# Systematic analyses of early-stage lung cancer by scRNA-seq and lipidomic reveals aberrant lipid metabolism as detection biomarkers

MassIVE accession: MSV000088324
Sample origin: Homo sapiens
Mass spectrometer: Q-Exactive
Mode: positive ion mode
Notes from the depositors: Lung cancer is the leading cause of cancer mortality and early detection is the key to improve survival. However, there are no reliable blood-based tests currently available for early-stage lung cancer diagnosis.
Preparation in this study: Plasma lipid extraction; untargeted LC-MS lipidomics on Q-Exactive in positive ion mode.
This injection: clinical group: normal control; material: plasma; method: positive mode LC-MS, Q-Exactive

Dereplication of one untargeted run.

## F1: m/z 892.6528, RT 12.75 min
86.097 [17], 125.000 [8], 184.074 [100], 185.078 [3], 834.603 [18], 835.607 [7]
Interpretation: Unknown.

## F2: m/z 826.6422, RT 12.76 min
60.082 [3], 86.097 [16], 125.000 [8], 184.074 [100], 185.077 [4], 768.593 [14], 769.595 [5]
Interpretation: Not annotated.

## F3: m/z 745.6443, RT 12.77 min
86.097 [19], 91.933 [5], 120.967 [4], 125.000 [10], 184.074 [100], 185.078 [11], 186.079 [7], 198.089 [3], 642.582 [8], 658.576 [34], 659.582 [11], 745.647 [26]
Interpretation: Unknown.

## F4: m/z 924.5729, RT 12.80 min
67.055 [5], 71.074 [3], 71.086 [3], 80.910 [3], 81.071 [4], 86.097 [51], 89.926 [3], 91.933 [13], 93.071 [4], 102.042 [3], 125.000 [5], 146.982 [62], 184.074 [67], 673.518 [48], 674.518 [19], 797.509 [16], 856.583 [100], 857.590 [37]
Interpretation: Unassigned.

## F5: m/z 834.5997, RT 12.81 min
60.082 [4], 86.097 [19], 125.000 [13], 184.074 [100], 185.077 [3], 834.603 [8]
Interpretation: phosphatidylcholine; PC 40:6; C48H84NO8P; [M+H]+. Possibly an in-source product of F1.
Assigned peaks: 834.603: C48H85NO8P+ (precursor) | 184.074: C5H15NO4P+ | 125.000: C2H6O4P+ | 86.097: C5H12N+ | 60.082: C3H10N+

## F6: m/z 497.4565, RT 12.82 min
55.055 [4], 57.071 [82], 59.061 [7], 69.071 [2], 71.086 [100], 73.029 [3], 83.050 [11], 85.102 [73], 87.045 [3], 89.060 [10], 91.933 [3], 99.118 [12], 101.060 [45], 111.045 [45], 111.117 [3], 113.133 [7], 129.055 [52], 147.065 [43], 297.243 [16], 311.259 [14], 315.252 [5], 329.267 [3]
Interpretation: Ion formula C31H61O4+; adduct and structure open. Likely class: Fatty Acyls. (p = 0.98).
Assigned peaks: 311.259: C19H35O3+ | 297.243: C18H33O3+ | 147.065: C6H11O4+ | 129.055: C6H9O3+ | 113.133: C8H17+ | 111.045: C6H7O2+ | 101.060: C5H9O2+ | 99.118: C7H15+ | 85.102: C6H13+ | 83.050: C5H7O+ | 71.086: C5H11+ | 57.071: C4H9+

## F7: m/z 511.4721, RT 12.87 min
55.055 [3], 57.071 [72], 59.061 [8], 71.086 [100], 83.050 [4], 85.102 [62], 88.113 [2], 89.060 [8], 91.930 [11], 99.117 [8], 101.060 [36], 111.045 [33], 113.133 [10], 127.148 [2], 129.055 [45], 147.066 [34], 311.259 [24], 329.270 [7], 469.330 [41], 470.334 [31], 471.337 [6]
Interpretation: Ion formula C32H63O4+; adduct and structure open. Likely class: Fatty Acyls. (p = 0.99).
Assigned peaks: 329.270: C19H37O4+ | 311.259: C19H35O3+ | 147.066: C6H11O4+ | 129.055: C6H9O3+ | 113.133: C8H17+ | 111.045: C6H7O2+ | 101.060: C5H9O2+ | 99.117: C7H15+ | 85.102: C6H13+ | 71.086: C5H11+ | 57.071: C4H9+

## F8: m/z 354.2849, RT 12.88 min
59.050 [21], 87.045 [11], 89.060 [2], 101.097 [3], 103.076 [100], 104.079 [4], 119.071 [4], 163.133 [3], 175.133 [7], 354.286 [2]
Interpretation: Ion C17H40NO6+, likely [M+NH4]+ of C17H36O6; structure open. Likely class: Organooxygen compounds. (p = 0.95).
Assigned peaks: 354.286: C17H40NO6+ (precursor) | 175.133: C9H19O3+ | 103.076: C5H11O2+ | 87.045: C4H7O2+ | 59.050: C3H7O+
Ranked candidates for C17H36O6 [M+NH4]+: 0.42 CCCCOCCOCCOCOCCOCCOCCCC | 0.58 not listed
